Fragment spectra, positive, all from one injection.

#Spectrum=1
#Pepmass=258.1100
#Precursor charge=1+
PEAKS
- 98.9854, 152 "H4O4P+"
- 104.1081, 701 "C5H14NO+"
- 105.1099, 70
- 124.9999, 816 "C2H6O4P+"
- 126.0035, 21
- 166.0645, 62 "C5H13NO3P+ loss of C3H8O3"
- 181.0265, 24 "C5H10O5P+ loss of C3H11NO"
- 184.0736, 1000 "C5H15NO4P+ loss of C3H6O2"
- 185.0763, 44
- 195.0807, 33
- 198.9675, 23
- 199.0707, 29
- 213.1266, 25
- 258.1105, 119 "precursor"
END
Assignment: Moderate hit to Glycero-3-phosphocholine, C[N+](C)(C)CCOP(=O)([O-])OCC(O)CO; C8H20NO6P as [M+H]+. The formula is firmer than the structure. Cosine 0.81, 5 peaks. Elutes at 0.3 min.

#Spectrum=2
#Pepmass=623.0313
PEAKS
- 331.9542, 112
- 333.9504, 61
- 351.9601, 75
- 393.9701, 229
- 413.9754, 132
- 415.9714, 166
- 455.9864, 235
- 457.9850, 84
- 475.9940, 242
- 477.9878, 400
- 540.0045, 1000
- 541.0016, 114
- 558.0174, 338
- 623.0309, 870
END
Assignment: Unknown. Elutes at 1.1 min.

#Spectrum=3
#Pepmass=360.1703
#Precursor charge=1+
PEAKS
- 203.0603, 159 "C11H8FN2O+"
- 204.0681, 196
- 231.0916, 100
- 245.1079, 1000
- 246.1137, 146
- 257.1073, 35
- 285.1295, 35 "C18H18FO2+ loss of CH5N3O"
- 286.0963, 73 "C15H13FN3O2+ loss of C4H10O"
- 288.1479, 39 "C19H18N3+ loss of H5FO3"
- 314.1667, 104 "C18H21FN3O+ loss of CH2O2"
- 316.1808, 893 "C18H23FN3O+ loss of CO2"
- 317.1846, 149
- 342.1615, 66 "C19H21FN3O2+ loss of H2O"
- 360.1707, 582 "precursor"
END
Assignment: Level 3: C19H22FN3O3 | [M+H]+ | Enrofloxacin or isomer | CCN1CCN(c2cc3c(cc2F)c(=O)c(C(=O)O)cn3C2CC2)CC1. (Organoheterocyclic compounds > Quinolines and derivatives). Elutes at 3.0 min.

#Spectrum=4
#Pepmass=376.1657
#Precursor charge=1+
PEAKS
- 231.0928, 159
- 257.1085, 211
- 285.1261, 108
- 300.1485, 578
- 301.1545, 94
- 302.1304, 98
- 314.1663, 146 "C18H21FN3O+ loss of CH2O3"
- 315.1747, 202
- 330.1603, 1000 "C18H21FN3O2+ loss of CH2O2"
- 331.1617, 165
- 344.1378, 260 "C18H19FN3O3+ loss of CH4O"
- 348.1311, 192
- 359.1675, 87
- 376.1649, 183 "precursor"
END
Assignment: C19H23FN3O4+; most likely C19H22FN3O4 as [M+H]+. No structure assigned. (p = 0.99). Elutes at 3.1 min.
Candidates for C19H22FN3O4 [M+H]+, with the chance of each: 0.38 CC[N+]1([O-])CCN(c2cc3c(cc2F)c(=O)c(C(=O)O)cn3C2CC2)CC1 | 0.04 CC1CCc2c(N3CC[N+](C)([O-])CC3)c(F)cc3c(=O)c(C(=O)O)cn1c23 (in silico) | 0.58 not listed

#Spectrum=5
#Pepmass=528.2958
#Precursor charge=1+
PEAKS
- 128.0699, 211 "C6H10NO2+"
- 161.1322, 33
- 353.1769, 37
- 412.2258, 58
- 412.3201, 1000
- 413.3241, 214
- 414.3331, 52
- 430.3314, 597 "C27H44NO3+ loss of H2O4S"
- 431.3327, 130
- 510.1865, 43
- 510.2893, 710 "C27H44NO6S+ loss of H2O"
- 511.2917, 211
- 512.2481, 55
- 512.2902, 103
END
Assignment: C27H46NO7S+; most likely C27H45NO7S as [M+H]+. No structure assigned. Likely class: Steroids and steroid derivatives. (p = 0.94). Elutes at 3.4 min.

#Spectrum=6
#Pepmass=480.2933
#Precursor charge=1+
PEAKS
- 175.1132, 310 "C12H15O+"
- 197.1332, 298 "C15H17+"
- 223.1500, 243 "C17H19+"
- 227.1427, 282 "C16H19O+"
- 241.1584, 335 "C17H21O+"
- 315.2071, 420
- 333.2216, 1000 "C24H29O+"
- 334.2223, 297
- 351.2290, 918 "C24H31O2+"
- 352.2356, 298 "C16H34NO7+"
- 369.2397, 330 "C24H33O3+"
- 408.2504, 264
- 426.2621, 328
- 444.2699, 360
END
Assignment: Tentative composition C26H42NO7+. Likely class: Steroids and steroid derivatives. (p = 0.80). Elutes at 3.7 min.

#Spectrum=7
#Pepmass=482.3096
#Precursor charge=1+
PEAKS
- 158.0814, 345 "C7H12NO3+"
- 183.1142, 302
- 185.1304, 238
- 199.1484, 366 "C15H19+"
- 209.1333, 742 "C16H17+"
- 211.1488, 241 "C16H19+"
- 223.1496, 298 "C17H19+"
- 225.1581, 253
- 227.1422, 646 "C16H19O+"
- 317.2260, 557 "C24H29+"
- 335.2352, 1000 "C24H31O+"
- 336.2377, 228
- 353.2450, 232 "C24H33O2+"
- 410.2685, 387 "C26H36NO3+ loss of H8O4"
END
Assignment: C26H44NO7+; most likely C26H43NO7 as [M+H]+. No structure assigned. (p = 0.95). Elutes at 3.8 min.
Candidates for C26H43NO7 [M+H]+, with the chance of each: 0.06 CC(CCC(=O)NCC(=O)O)C1CCC2C3C(O)CC4C(O)C(O)CCC4(C)C3CC(O)C12C | 0.05 CC(CCC(=O)NCC(=O)O)C1CCC2C3C(O)C(O)C4CC(O)CCC4(C)C3CC(O)C12C (in silico) | 0.03 CC(CCC(=O)NCC(=O)O)C1CCC2C3C(O)CC4CC(O)CC(O)C4(C)C3CC(O)C12C (in silico) | 0.86 not listed

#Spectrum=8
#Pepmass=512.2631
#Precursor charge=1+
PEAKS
- 126.0227, 726 "C2H8NO3S+"
- 157.1046, 191 "C9H17S+"
- 175.1149, 236 "C9H19OS+"
- 208.0622, 192
- 209.1319, 433 "C16H17+"
- 227.1442, 241 "C16H19O+"
- 281.1919, 201
- 333.2210, 571 "C24H29O+"
- 335.2361, 324 "C24H31O+"
- 351.2304, 1000 "C24H31O2+"
- 352.2351, 269
- 353.2496, 334
- 369.2421, 313 "C24H33O3+"
- 494.2511, 193
END
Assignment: Ion formula C26H42NO7S+; adduct and structure open. Likely class: Steroids and steroid derivatives. (p = 0.99). Elutes at 4.0 min.
Candidates, with the chance of each: 0.06 CC(CCC(=O)NCCS(=O)(=O)O)C1CCC2C3C(O)C(O)C4CC(=O)CCC4(C)C3CC(O)C12C as [M+H-H2O]+ | 0.05 CC(CCC(=O)NCCS(=O)(=O)O)C1CCC2C3C(=O)CC4CC(=O)CCC4(C)C3CC(O)C12C as [M+H]+ (in silico) | 0.89 not listed

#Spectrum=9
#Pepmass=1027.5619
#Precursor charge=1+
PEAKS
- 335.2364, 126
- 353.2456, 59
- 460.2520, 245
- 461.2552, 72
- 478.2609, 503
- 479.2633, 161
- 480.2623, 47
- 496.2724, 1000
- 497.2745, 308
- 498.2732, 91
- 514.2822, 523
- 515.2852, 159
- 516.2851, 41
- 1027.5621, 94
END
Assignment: Ion formula C52H87N2O14S2+; adduct and structure open. Likely class: Steroids and steroid derivatives. (p = 0.99). Elutes at 4.0 min.

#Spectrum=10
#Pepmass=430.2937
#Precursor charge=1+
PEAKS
- 145.1007, 240 "C11H13+"
- 158.0816, 625 "C7H12NO3+"
- 159.1167, 267 "C12H15+"
- 199.1484, 786 "C15H19+"
- 213.1637, 676 "C16H21+"
- 225.1614, 242
- 227.1442, 240 "C16H19O+"
- 227.1789, 321 "C17H23+"
- 241.1959, 263 "C18H25+"
- 319.2419, 460 "C24H31+"
- 337.2513, 903 "C24H33O+ loss of C2H7NO3"
- 338.2577, 323
- 412.2817, 1000 "C26H38NO3+ loss of H2O"
- 413.2874, 301
END
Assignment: Ion formula C26H40NO4+; adduct and structure open. (p = 1.00). Elutes at 4.0 min.

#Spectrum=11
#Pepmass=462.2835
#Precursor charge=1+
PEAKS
- 185.1326, 148 "C14H17+"
- 195.1170, 188 "C15H15+"
- 197.1324, 172 "C15H17+"
- 209.1337, 154 "C16H17+"
- 243.1382, 204 "C16H19O2+"
- 305.2267, 577 "C23H29+"
- 323.2355, 560 "C23H31O+"
- 324.2397, 160
- 333.2199, 343 "C24H29O+"
- 335.2358, 146 "C24H31O+"
- 351.2305, 1000 "C24H31O2+"
- 352.2353, 255
- 369.2408, 523 "C24H33O3+ loss of C2H7NO3"
- 370.2441, 153
END
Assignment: Ion formula C26H40NO6+; adduct and structure open. Likely class: Steroids and steroid derivatives. (p = 0.96). Elutes at 4.0 min.

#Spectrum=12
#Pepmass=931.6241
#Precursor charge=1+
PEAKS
- 158.0819, 44 "C7H12NO3+"
- 319.2457, 70
- 337.2522, 204
- 338.2575, 60
- 412.2843, 1000 "C26H38NO3+"
- 413.2858, 289
- 414.2865, 55
- 428.2775, 35
- 430.2930, 671
- 431.2988, 157
- 448.3046, 190
- 449.3036, 68
- 466.3129, 133
- 467.3219, 36
END
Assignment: Ion formula C52H87N2O12+; adduct and structure open. Likely class: Steroids and steroid derivatives. (p = 1.00). Elutes at 4.1 min.
Candidates for C26H43NO6 [2M+H]+, with the chance of each: 0.30 glycocholic acid, CC(CCC(=O)NCC(=O)O)C1CCC2C3C(O)CC4CC(O)CCC4(C)C3CC(O)C12C | 0.70 not listed

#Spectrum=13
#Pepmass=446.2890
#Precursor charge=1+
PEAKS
- 183.1177, 120 "C14H15+"
- 199.1481, 219 "C15H19+"
- 209.1329, 277 "C16H17+"
- 225.1637, 111 "C17H21+"
- 227.1431, 507 "C16H19O+"
- 235.1484, 211 "C18H19+"
- 253.1584, 215 "C18H21O+"
- 317.2249, 494 "C24H29+"
- 318.2288, 134
- 335.2355, 1000 "C24H31O+"
- 336.2400, 276
- 353.2466, 322 "C24H33O2+ loss of C2H7NO3"
- 410.2671, 184 "C26H36NO3+ loss of 2 H2O"
- 428.2780, 138 "C26H38NO4+ loss of H2O"
END
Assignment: Ion formula C26H40NO5+; adduct and structure open. Likely class: Steroids and steroid derivatives. (p = 0.99). Elutes at 4.2 min.

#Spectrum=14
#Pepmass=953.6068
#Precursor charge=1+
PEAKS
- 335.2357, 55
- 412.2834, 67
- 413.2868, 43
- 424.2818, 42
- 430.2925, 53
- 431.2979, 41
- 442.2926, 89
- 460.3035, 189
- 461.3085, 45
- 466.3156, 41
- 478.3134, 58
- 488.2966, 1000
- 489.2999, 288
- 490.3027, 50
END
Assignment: Ion formula C52H86N2NaO12+; adduct and structure open. Likely class: Steroids and steroid derivatives. (p = 1.00). Elutes at 4.5 min.

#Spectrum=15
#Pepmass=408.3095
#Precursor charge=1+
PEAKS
- 147.1170, 290 "C11H15+"
- 159.1170, 542 "C12H15+"
- 161.1335, 399 "C12H17+"
- 185.1321, 306 "C14H17+"
- 199.1464, 647 "C15H19+"
- 209.1313, 532 "C16H17+"
- 211.1499, 281 "C16H19+"
- 213.1631, 572 "C16H21+"
- 227.1439, 560
- 227.1783, 308
- 319.2425, 463 "C24H31+ loss of H11NO4"
- 337.2516, 1000 "C24H33O+ loss of H9NO3"
- 354.2762, 703
- 355.2646, 769 "C24H35O2+ loss of 2 H2O + NH3"
END
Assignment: Ion formula C24H42NO4+; adduct and structure open. Likely class: Steroids and steroid derivatives. (p = 1.00). Elutes at 4.6 min.

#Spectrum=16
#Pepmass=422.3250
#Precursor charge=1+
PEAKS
- 114.0912, 462 "C6H12NO+"
- 157.0996, 212
- 159.1184, 364 "C12H15+"
- 168.1355, 212
- 199.1491, 645 "C15H19+"
- 209.1329, 274 "C16H17+"
- 213.1622, 626 "C16H21+"
- 227.1433, 549 "C16H19O+"
- 227.1782, 456 "C17H23+"
- 295.2425, 218 "C22H31+"
- 319.2408, 358 "C24H31+"
- 337.2498, 600 "C24H33O+ loss of CH11NO3"
- 368.2925, 1000
- 369.2940, 296
END
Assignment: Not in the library, but it fragments like Ala-CA (CC(NC(=O)CCC(C)C1CCC2C3C(O)CC4CC(O)CCC4(C)C3CC(O)C12C)C(=O)O) offset by -58.0055 = -C2H2O2. Formula C25H43NO4, [M+H]+. Treat the relationship as a lead only. Elutes at 4.7 min.

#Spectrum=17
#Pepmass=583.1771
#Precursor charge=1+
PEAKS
- 149.0244, 134 "C8H5O3+"
- 245.0747, 21
- 303.0834, 1000
- 304.0858, 145
END
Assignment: Ion formula C28H32NaO12+; adduct and structure open. Likely class: Benzene and substituted derivatives. (p = 0.93). Elutes at 4.8 min.

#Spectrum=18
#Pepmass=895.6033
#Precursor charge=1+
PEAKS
- 319.2410, 36
- 337.2522, 186
- 338.2542, 44
- 355.2619, 199
- 356.2658, 46
- 412.2832, 152 "C26H38NO3+"
- 413.2877, 46
- 414.2986, 65 "C26H40NO3+"
- 430.2936, 1000 "C26H40NO4+"
- 431.2972, 279
- 432.3023, 62
- 448.3039, 444
- 449.3075, 120
- 450.3110, 23
END
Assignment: Ion formula C52H83N2O10+; adduct and structure open. (p = 0.93). Elutes at 4.8 min.

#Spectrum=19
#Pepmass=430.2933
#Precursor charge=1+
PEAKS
- 159.1171, 219 "C12H15+"
- 185.1322, 151 "C14H17+"
- 199.1499, 240 "C15H19+"
- 209.1313, 153 "C16H17+"
- 213.1652, 219 "C16H21+"
- 227.1439, 157 "C16H19O+"
- 227.1796, 167 "C17H23+"
- 319.2425, 322 "C24H31+"
- 337.2505, 1000 "C24H33O+ loss of C2H7NO3"
- 338.2552, 246
- 354.2760, 347
- 355.2614, 530 "C24H35O2+ loss of C2H5NO2"
- 356.2620, 150
- 372.2924, 355 "C24H38NO2+ loss of C2H2O2"
END
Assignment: Ion formula C26H40NO4+; adduct and structure open. Likely class: Steroids and steroid derivatives. (p = 0.99). Elutes at 4.8 min.

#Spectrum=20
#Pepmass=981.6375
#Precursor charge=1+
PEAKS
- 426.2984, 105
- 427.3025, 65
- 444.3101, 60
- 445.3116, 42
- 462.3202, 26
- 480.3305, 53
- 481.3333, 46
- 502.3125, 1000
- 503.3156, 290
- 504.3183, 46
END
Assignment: Tentative composition C54H90N2NaO12+. Likely class: Steroids and steroid derivatives. (p = 0.82). Elutes at 4.8 min.

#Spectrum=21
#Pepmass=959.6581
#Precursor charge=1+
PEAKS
- 172.0981, 22
- 319.2413, 55
- 337.2518, 260
- 338.2546, 73
- 426.2986, 1000 "C27H40NO3+"
- 427.3026, 310
- 428.3066, 44
- 444.3091, 417
- 445.3123, 129
- 446.3117, 22
- 462.3199, 125
- 463.3254, 48
- 480.3294, 169
- 481.3352, 45
END
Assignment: Ion formula C54H91N2O12+; adduct and structure open. Likely class: Steroids and steroid derivatives. (p = 0.95). Elutes at 4.8 min.
Candidates for C27H45NO6 [2M+H]+, with the chance of each: 0.13 Cholylsarcosine, CC(CCC(=O)N(C)CC(=O)O)C1CCC2C3C(O)CC4CC(O)CCC4(C)C3CC(O)C12C | 0.13 COC1CC2CC(O)CCC2(C)C2CC(O)C3(C)C(C(C)CCC(=O)NCC(=O)O)CCC3C12 | 0.10 COC1CCC2(C)C(C1)CC(O)C1C2CC(O)C2(C)C(C(C)CCC(=O)NCC(=O)O)CCC12 | 0.09 COC(=O)CNC(=O)CCC(C)C1CCC2C3C(O)CC4CC(O)CCC4(C)C3CC(O)C12C (in silico) | 0.06 Ala-CA, CC(NC(=O)CCC(C)C1CCC2C3C(O)CC4CC(O)CCC4(C)C3CC(O)C12C)C(=O)O | 0.49 not listed

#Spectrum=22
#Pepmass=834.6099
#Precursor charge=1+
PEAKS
- 245.1541, 21
- 337.2504, 37
- 355.2617, 1000 "C24H35O2+"
- 356.2645, 267
- 357.2685, 33
- 373.2723, 870 "C24H37O3+"
- 374.2764, 218
- 375.2766, 30
- 391.2839, 65 "C24H39O4+"
- 426.3203, 215
- 427.3235, 54
- 431.2740, 183 "C33H35+"
END
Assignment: Ion formula C48H84NO10+; adduct and structure open. Likely class: Steroids and steroid derivatives. (p = 0.97). Elutes at 5.0 min.

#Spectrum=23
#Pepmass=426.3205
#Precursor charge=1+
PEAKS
- 145.1022, 51 "C11H13+"
- 147.1165, 58 "C11H15+"
- 159.1171, 88 "C12H15+"
- 199.1456, 83
- 213.1655, 118 "C16H21+"
- 227.1415, 58 "C16H19O+"
- 227.1827, 62
- 245.1526, 89
- 255.2063, 54
- 319.2426, 53
- 337.2501, 73 "C24H33O+ loss of H11NO4"
- 355.2621, 1000 "C24H35O2+ loss of H9NO3"
- 356.2658, 234
- 373.2675, 79
END
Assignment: cholic acid, CC(CCC(=O)O)C1CCC2C3C(O)CC4CC(O)CCC4(C)C3CC(O)C12C or a close isomer (C24H40O5, [M+NH4]+). (p = 0.97). Elutes at 5.0 min.
Candidates for C24H40O5 [M+NH4]+, with the chance of each: 0.44 cholic acid, CC(CCC(=O)O)C1CCC2C3C(O)CC4CC(O)CCC4(C)C3CC(O)C12C | 0.10 Muricholic acid, CC(CCC(=O)O)C1CCC2C3C(O)C(O)C4CC(O)CCC4(C)C3CCC12C | 0.07 CC(CCC(=O)O)C1C(O)CC2C3C(O)CC4CCCCC4(C)C3CC(O)C21C | 0.05 CC(CCC(=O)O)C1CC(O)C2C3CCC4CC(O)CCC4(C)C3C(O)CC12C | 0.04 1,3,12-Trihydroxycholan-24-oic acid, CC(CCC(=O)O)C1CCC2C3CCC4CC(O)CC(O)C4(C)C3CC(O)C12C | 0.30 not listed

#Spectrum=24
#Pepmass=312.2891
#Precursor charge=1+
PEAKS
- 97.1036, 41
- 126.0901, 53 "C7H12NO+"
- 149.0232, 35
- 262.2544, 101 "C18H32N+ loss of CH6O2"
- 264.2679, 207 "C18H34N+ loss of CH4O2"
- 265.2759, 83
- 266.2837, 301 "C18H36N+ loss of CH2O2"
- 267.2834, 85
- 276.2666, 132 "C19H34N+ loss of 2 H2O"
- 277.2639, 27
- 294.2780, 1000 "C19H36NO+ loss of H2O"
- 295.2789, 288
- 296.2854, 34
- 312.2907, 172 "precursor"
END
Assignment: Ion formula C19H38NO2+; adduct and structure open. (p = 1.00). Elutes at 5.2 min.

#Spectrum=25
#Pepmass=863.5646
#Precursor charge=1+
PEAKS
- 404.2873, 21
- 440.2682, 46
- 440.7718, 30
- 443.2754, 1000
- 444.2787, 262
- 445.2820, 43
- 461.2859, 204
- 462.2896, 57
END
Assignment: Ion formula C50H80NaO10+; adduct and structure open. Likely class: Steroids and steroid derivatives. (p = 0.92). Elutes at 5.3 min.

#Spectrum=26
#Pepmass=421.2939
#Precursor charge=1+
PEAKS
- 185.1323, 385 "C14H17+"
- 197.1352, 430
- 209.1337, 445 "C16H17+"
- 213.1649, 481 "C16H21+"
- 225.1653, 488 "C17H21+"
- 227.1435, 584 "C16H19O+"
- 235.1461, 508
- 243.1371, 555
- 253.1585, 466
- 307.2408, 488 "C23H31+"
- 317.2247, 517 "C24H29+"
- 335.2348, 1000 "C24H31O+ loss of CH10O4"
- 353.2474, 887 "C24H33O2+ loss of CH8O3"
- 367.2614, 724 "C25H35O2+ loss of 3 H2O"
END
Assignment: Ion formula C25H41O5+; adduct and structure open. Likely class: Steroids and steroid derivatives. (p = 1.00). Elutes at 5.3 min.

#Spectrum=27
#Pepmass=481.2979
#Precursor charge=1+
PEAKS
- 107.0869, 321 "C8H11+"
- 145.1014, 354 "C11H13+"
- 147.1194, 505 "C8H19S+"
- 159.1163, 346 "C12H15+"
- 173.1365, 339 "C10H21S+"
- 199.1483, 479 "C15H19+"
- 213.1628, 416 "C16H21+"
- 227.1789, 337 "C17H23+"
- 255.2104, 434 "C19H27+"
- 355.1930, 310 "C19H31O4S+"
- 365.3209, 888 "C24H45S+"
- 366.3240, 312
- 383.3293, 1000 "C27H43O+ loss of H2O4S"
- 463.2812, 716
END
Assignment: C27H45O5S+; most likely C27H48O7S as [M+H-2H2O]+. No structure assigned. (p = 0.93). Elutes at 5.5 min.
Candidates for C27H48O7S [M+H-2H2O]+, with the chance of each: 0.10 CC(CCCC(C)C1CCC2C3C(O)CC4CC(O)CCC4(C)C3CC(O)C12C)COS(=O)(=O)O (in silico) | 0.90 not listed

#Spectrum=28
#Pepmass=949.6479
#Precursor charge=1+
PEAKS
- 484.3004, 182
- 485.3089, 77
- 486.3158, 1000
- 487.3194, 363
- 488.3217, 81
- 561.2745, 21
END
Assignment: Ion formula C54H90N2NaO10+; adduct and structure open. Likely class: Steroids and steroid derivatives. (p = 1.00). Elutes at 5.5 min.

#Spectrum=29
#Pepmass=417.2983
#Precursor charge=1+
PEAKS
- 157.1028, 323 "C12H13+"
- 169.1022, 348 "C13H13+"
- 183.1151, 382
- 197.1336, 381 "C15H17+"
- 199.1472, 420 "C15H19+"
- 209.1315, 415 "C16H17+"
- 211.1473, 617 "C16H19+"
- 227.1427, 462 "C16H19O+"
- 235.1431, 520
- 253.1616, 438
- 317.2270, 482 "C24H29+"
- 335.2375, 1000 "C24H31O+ loss of C2H10O3"
- 353.2454, 406 "C24H33O2+ loss of C2H8O2"
- 381.2825, 344 "C26H37O2+ loss of 2 H2O"
END
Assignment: Ion formula C26H41O4+; adduct and structure open. Likely class: Steroids and steroid derivatives. (p = 0.91). Elutes at 5.6 min.

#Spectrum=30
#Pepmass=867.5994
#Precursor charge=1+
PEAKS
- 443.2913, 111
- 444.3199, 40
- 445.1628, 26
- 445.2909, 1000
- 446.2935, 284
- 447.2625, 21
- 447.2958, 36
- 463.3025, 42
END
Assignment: Ion formula C50H84NaO10+; adduct and structure open. (p = 1.00). Elutes at 5.7 min.

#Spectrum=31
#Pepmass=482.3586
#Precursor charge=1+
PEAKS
- 98.9875, 38
- 104.1063, 656 "C5H14NO+"
- 105.1121, 52
- 124.9992, 253 "C2H6O4P+"
- 181.0310, 45
- 184.0735, 1000 "C5H15NO4P+"
- 185.0787, 48
- 199.1448, 47
- 227.1474, 48
- 308.2957, 38
- 339.2496, 36
- 339.2843, 103
- 340.2903, 35
- 482.3587, 199 "precursor"
END
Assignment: Tentative: LPC O-16:0 (C24H52NO6P, [M+H]+). (ether lysophosphatidylcholine). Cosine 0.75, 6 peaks. Elutes at 6.0 min.

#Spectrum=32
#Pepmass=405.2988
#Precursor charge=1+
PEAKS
- 145.1024, 351 "C11H13+"
- 147.1179, 373 "C11H15+"
- 159.1149, 410
- 173.1340, 344 "C13H17+"
- 199.1492, 684 "C15H19+"
- 213.1621, 407 "C16H21+"
- 227.1429, 307
- 227.1821, 305 "C17H23+"
- 241.1978, 349 "C18H25+"
- 319.2401, 492 "C24H31+ loss of CH10O4"
- 337.2526, 1000 "C24H33O+ loss of CH8O3"
- 338.2588, 318
- 355.2652, 468 "C24H35O2+ loss of CH6O2"
- 369.2784, 902 "C25H37O2+ loss of 2 H2O"
END
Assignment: Ion formula C25H41O4+; adduct and structure open. Likely class: Steroids and steroid derivatives. (p = 1.00). Elutes at 6.1 min.

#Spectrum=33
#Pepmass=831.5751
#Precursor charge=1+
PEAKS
- 427.2798, 1000 "C25H40NaO4+"
- 428.2847, 252
- 429.2358, 25
- 429.2953, 143 "C25H42NaO4+"
- 430.2959, 36
- 445.2926, 32
END
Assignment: Ion formula C50H80NaO8+; adduct and structure open. This ion alone may not settle the call. (p = 0.92). Elutes at 6.1 min.

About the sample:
Source given for the study: animalia
Instrument: maXis
Preparation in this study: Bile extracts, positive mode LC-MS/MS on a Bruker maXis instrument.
Material: bile
Method: positive mode LC-MS/MS, maXis
Data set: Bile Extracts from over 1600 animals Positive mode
